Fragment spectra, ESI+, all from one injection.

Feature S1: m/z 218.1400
55.9351 4
56.0502 7
60.0815 9 C3H10N+
72.0814 4
84.0813 9 C5H10N+
85.0289 100 C4H5O2+
102.0552 7
102.0916 4
126.0911 4
126.1279 4
130.0864 12
145.0759 7
159.0649 11 C7H11O4+
172.0972 10
172.1327 6
172.9405 4
194.9433 8
218.1384 40 precursor
Call: Formula C10H20NO4, ion [M]+. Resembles Propionylcarnitine (CCC(=O)OC(CC(=O)O)C[N+](C)(C)C) but not peak for peak; possibly an isomer. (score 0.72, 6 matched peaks). Retention 0.6 min.

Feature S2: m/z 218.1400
56.0503 9 C3H6N+
56.9655 5
60.0815 10 C3H10N+
72.0815 6 C4H10N+
84.0812 8 C5H10N+
85.0289 100 C4H5O2+
102.0552 8 C4H8NO2+
128.0707 5 C6H10NO2+
128.9506 5
130.0865 9 C6H12NO2+
145.0761 11
159.0650 10 C7H11O4+
172.0971 14 C8H14NO3+
172.9410 9
176.9721 7
194.9436 17
200.1270 7 C10H18NO3+
218.1388 37 precursor
Call: Ion formula C10H20NO4+; adduct and structure open. Retention 0.7 min.

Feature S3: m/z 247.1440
60.0815 65 C3H10N+ protonated trimethylamine
118.0652 27 C8H8N+ (piece *c1c[nH]c2ccccc12)
143.0730 4
144.0807 17 C10H10N+
146.0599 75 C9H8NO+
170.0597 6 C11H8NO+
188.0705 100 C11H10NO2+
247.1440 9 precursor
Call: [M+H]+ of Hypaphorine (C14H18N2O2); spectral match. C[N+](C)(C)C(Cc1c[nH]c2ccccc12)C(=O)[O-]. Retention 1.8 min.

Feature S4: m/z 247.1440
60.0815 64 C3H10N+ protonated trimethylamine
118.0653 26 C8H8N+ (piece *c1c[nH]c2ccccc12)
143.0729 3
144.0807 17 C10H10N+
146.0600 78 C9H8NO+
170.0598 6 C11H8NO+
188.0706 100 C11H10NO2+
247.1444 8 precursor
Call: [M+H]+, C14H18N2O2, c1cccc2c(CC(C(=O)[O-])[N+](C)(C)C)c[nH]c12, Hypaphorine [level 2]. Retention 1.8 min.

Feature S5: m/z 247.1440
60.0815 65 C3H10N+ protonated trimethylamine
118.0652 27 C8H8N+ (piece *c1c[nH]c2ccccc12)
144.0807 16 C10H10N+
146.0599 77 C9H8NO+
170.0598 6 C11H8NO+
188.0705 100 C11H10NO2+
247.1445 7 precursor
Call: C14H18N2O2, seen as [M+H]+. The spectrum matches Hypaphorine, C[N+](C)(C)C(Cc1c[nH]c2ccccc12)C(=O)[O-] (MSI level 2). Retention 1.9 min.

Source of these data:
Source: Papio
MS platform: Q Exactive
Preparation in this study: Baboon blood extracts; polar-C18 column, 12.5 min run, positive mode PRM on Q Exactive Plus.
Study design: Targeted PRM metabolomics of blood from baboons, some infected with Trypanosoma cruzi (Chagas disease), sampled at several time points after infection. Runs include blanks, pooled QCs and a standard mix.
Material: blood
Method: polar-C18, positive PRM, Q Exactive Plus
Data set: Massive UTEP BB Pos PRM 04192019
Repository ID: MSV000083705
